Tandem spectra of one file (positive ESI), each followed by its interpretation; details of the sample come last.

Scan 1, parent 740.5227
599.4995 100 C39H67O4+ loss of C2H8NO4P
95.0851 7 C7H11+
263.2352 6 C18H31O+
81.0695 5 C6H9+
109.1007 4 C8H13+
123.1161 3
133.1005 3
121.1005 3
337.2717 3
306.2770 2
164.0074 2
135.1161 2
93.0695 2
Call: The ion is C41H75NO8P+. Likely class: Glycerophospholipids. Retention time: 11.0 min. CE 27.

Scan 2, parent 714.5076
573.4841 100 C37H65O4+ loss of C2H8NO4P
95.0851 7 C7H11+
239.2355 4
81.0695 4
109.1006 3
121.1005 3
304.2614 3
135.1159 3
83.0851 2
93.0695 2
107.0850 2
Call: The ion is C39H73NO8P+. Likely class: Glycerophospholipids. Retention time: 11.0 min. CE 27.

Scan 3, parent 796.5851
184.0722 100 C5H15NO4P+
337.2714 5 C21H37O3+
86.0960 3
Call: Ion C45H83NO8P+, likely [M+H]+ of C45H82NO8P; structure open. Likely class: Glycerophospholipids. Retention time: 11.0 min. CE 27.

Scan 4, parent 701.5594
184.0722 100 C5H15NO4P+
86.0960 3
Call: Ion C39H78N2O6P+, likely [M+H]+ of C39H77N2O6P; structure open. Likely class: Sphingolipids. Retention time: 11.0 min. CE 27.

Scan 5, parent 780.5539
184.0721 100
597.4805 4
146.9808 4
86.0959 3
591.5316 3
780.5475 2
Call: The ion is C42H80NNaO8P+. Likely class: Glycerophospholipids. Another ion of the same compound would help confirm this. Retention time: 11.0 min. CE 27.

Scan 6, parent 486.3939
207.1002 100 C12H15O3+
469.3645 12 C31H49O3+ loss of NH3
137.1317 7 C10H17+
427.3543 4
165.0900 4
95.0851 3
123.1161 3
81.0695 3
247.1310 2
Call: Ion C31H52NO3+, likely [M+NH4]+ of C31H48O3; structure open. Likely class: Prenol lipids. Retention time: 11.0 min. CE 27.
Structure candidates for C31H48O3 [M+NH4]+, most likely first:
CC(=O)Oc1c(C)c(C)c2c(c1C)CCC(C)(CCCC(C)CCC=C(C)CCC=C(C)C)O2 (in silico) (21%)
something else (79%)

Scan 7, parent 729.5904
184.0721 100 C5H15NO4P+
588.5024 10
86.0960 3
Call: [M+H]+ of SM 36:2;O2, C41H81N2O6P. Retention time: 11.0 min. CE 27.

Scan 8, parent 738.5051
597.4816 100 C37H66NaO4+ loss of C2H8NO4P
164.0073 85 C2H8NNaO4P+
575.4999 48
120.9655 38
695.4579 27 C37H69NaO8P+ loss of C2H5N
738.4998 16 C39H74NNaO8P+ precursor
439.2188 6 C21H37NaO6P+
615.4921 5 C37H68NaO5+ loss of C2H6NO3P
145.9969 3
415.2192 3
Call: Ion C39H74NNaO8P+, likely [M+Na]+ of C39H74NO8P; structure open. Likely class: Glycerophospholipids. Retention time: 11.0 min. CE 27.

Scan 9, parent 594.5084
277.2144 100 C18H29O2+
189.1109 32 C9H17O4+
125.0954 32 C8H13O+
195.1367 31 C12H19O2+
295.2248 28 C18H31O3+
95.0851 28 C7H11+
265.2507 27 C18H33O+
81.0695 24 C6H9+
149.1317 24 C11H17+
135.1160 22 C10H15+
177.1262 22 C12H17O+
97.1007 21 C7H13+
161.1314 19 C12H17+
121.1005 18 C9H13+
109.1007 17 C8H13+
259.2041 16 C18H27O+
171.1006 16 C9H15O3+
151.1109 16 C10H15O+
139.1110 15 C9H15O+
133.1004 15 C10H13+
93.0694 15 C7H9+
179.1419 15 C12H19O+
159.1159 14 C12H15+
99.0800 14 C6H11O+
107.0850 13 C8H11+
279.2301 12 C18H31O2+
241.1937 12 C18H25+
83.0852 12 C6H11+
Call: Ion C36H68NO5+, likely [M+NH4]+ of C36H64O5; structure open. Retention time: 11.0 min. CE 27.

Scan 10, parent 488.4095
207.1002 100 C12H15O3+
165.0900 5 C10H13O2+
247.1312 4 C15H19O3+
Call: Ion C31H54NO3+, likely [M+NH4]+ of C31H50O3; structure open. Likely class: Prenol lipids. Retention time: 11.0 min. CE 27.
Structure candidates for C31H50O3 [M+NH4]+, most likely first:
C=C(C)CCCC(C)CCCC(C)CCCC1(C)CCc2c(C)c(OC(C)=O)c(C)c(C)c2O1 (51%)
CCCCCCCCCCCCCC=CCC1(C)CCc2c(C)c(OC(C)=O)c(C)c(C)c2O1 (7%)
something else (42%)

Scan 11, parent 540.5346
540.5320 100 C34H70NO3+ precursor
256.2619 23 C16H34NO+
311.2925 19 C20H39O2+
284.2930 8 C18H38NO+
283.2614 6 C18H35O2+
312.3241 1 C20H42NO+
274.2723 1 C16H36NO2+
255.2306 1
Call: The ion is C34H70NO3+. Retention time: 11.0 min. CE 27.

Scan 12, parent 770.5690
184.0722 100 C5H15NO4P+
86.0961 3
Call: Ion C43H81NO8P+, likely [M+H]+ of C43H80NO8P; structure open. Likely class: Glycerophospholipids. Retention time: 11.0 min. CE 27.

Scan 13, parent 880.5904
603.5307 100 C39H71O4+
95.0850 4 C7H11+
81.0695 3
109.1006 3
263.2350 3
123.1158 3
Call: Ion C45H87NO13P+, likely [M+NH4]+ of C45H83O13P; structure open. Likely class: Glycerophospholipids. Retention time: 11.1 min. CE 27.

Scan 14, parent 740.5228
599.4994 100 C39H67O4+ loss of C2H8NO4P
95.0851 7 C7H11+
133.1004 6 C10H13+
81.0695 6 C6H9+
263.2351 5 C18H31O+
109.1006 4 C8H13+
123.1162 3
121.1006 3
337.2714 3
135.1161 3
306.2772 2
Call: The ion is C41H75NO8P+. Likely class: Glycerophospholipids. Retention time: 11.1 min. CE 27.

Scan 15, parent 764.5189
623.4970 100 C39H68NaO4+ loss of C2H8NO4P
164.0073 82 C2H8NNaO4P+
601.5152 42
120.9654 37
721.4733 25 C39H71NaO8P+ loss of C2H5N
575.5000 5
439.2195 5
641.5074 4
441.2346 3
145.9969 3
184.0721 3
Call: Ion C41H76NNaO8P+, likely [M+Na]+ of C41H76NO8P; structure open. Likely class: Glycerophospholipids. Retention time: 11.1 min. CE 27.

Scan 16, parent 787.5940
184.0724 100 C5H15NO4P+
185.0757 35
186.0765 24
86.0961 4
187.0799 3
124.9992 2
Call: The ion is C43H84N2O8P+. Another ion of the same compound would help confirm this. Retention time: 11.1 min. CE 27.

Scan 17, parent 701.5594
184.0721 100 C5H15NO4P+
86.0960 3
Call: Ion C39H78N2O6P+, likely [M+H]+ of C39H77N2O6P; structure open. Likely class: Sphingolipids. Retention time: 11.1 min. CE 27.

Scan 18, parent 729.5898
184.0721 100 C5H15NO4P+
588.5018 3
86.0960 3
Call: [M+H]+ of SM 36:2;O2, C41H81N2O6P. Retention time: 11.1 min. CE 27.

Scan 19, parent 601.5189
601.5165 100 C39H69O4+ precursor
95.0851 33 C7H11+
81.0695 26 C6H9+
121.1005 22 C9H13+
109.1005 20 C8H13+
123.1161 16 C9H15+
83.0852 16 C6H11+
135.1161 16 C10H15+
97.1006 13 C7H13+
265.2512 11 C18H33O+
107.0848 10 C8H11+
149.1314 9 C11H17+
263.2355 8 C18H31O+
93.0693 8 C7H9+
79.0539 6 C6H7+
133.1005 5 C10H13+
163.1470 5 C12H19+
111.1165 5 C8H15+
137.1316 5 C10H17+
406.3503 4
133.0853 4
153.1258 4 C10H17O+
161.1316 3 C12H17+
142.9943 3
156.8993 3
89.0591 3
338.1651 3
278.1604 3
Call: Ion C39H69O4+, likely [M+H-H2O]+ of C39H70O5; structure open. Likely class: Glycerolipids. Retention time: 11.1 min. CE 27.

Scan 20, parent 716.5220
575.4998 100 C37H67O4+ loss of C2H8NO4P
95.0851 6 C7H11+
184.0722 5 C5H15NO4P+
81.0695 4 C6H9+
239.2354 4
263.2352 4
109.1006 3
123.1161 3
306.2770 2
Call: The ion is C39H75NO8P+. Likely class: Glycerophospholipids. Retention time: 11.1 min. CE 27.

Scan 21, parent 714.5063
573.4840 100 C37H65O4+ loss of C2H8NO4P
222.2201 12 C15H28N+
208.2044 6 C14H26N+
95.0851 6 C7H11+
81.0695 4
135.1157 3
121.1004 3
239.2349 3
236.2354 3
109.1005 3
534.5204 3
93.0692 3
304.2611 2
261.2190 2
Call: Ion C39H73NO8P+, likely [M+H]+ of C39H72NO8P; structure open. Likely class: Glycerophospholipids. Retention time: 11.1 min. CE 27.

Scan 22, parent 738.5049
597.4813 100 C37H66NaO4+ loss of C2H8NO4P
164.0072 80 C2H8NNaO4P+
575.4997 47
120.9654 38
695.4576 22 C37H69NaO8P+ loss of C2H5N
738.4996 19 C39H74NNaO8P+ precursor
615.4916 5
439.2200 4 C21H37NaO6P+
555.4898 4
145.9967 3
415.2178 2
95.0850 2
Call: Ion C39H74NNaO8P+, likely [M+Na]+ of C39H74NO8P; structure open. Likely class: Glycerophospholipids. Retention time: 11.1 min. CE 27.

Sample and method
Species: Helicoverpa armigera
Instrument: Thermo Fusion Tribrid Orbitrap
Method: positive mode
Treatment: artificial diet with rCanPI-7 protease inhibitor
Time: mid response (12-24 h)
Medium: artificial diet
Material: whole larvae
Run details: sample source: Mid
Study: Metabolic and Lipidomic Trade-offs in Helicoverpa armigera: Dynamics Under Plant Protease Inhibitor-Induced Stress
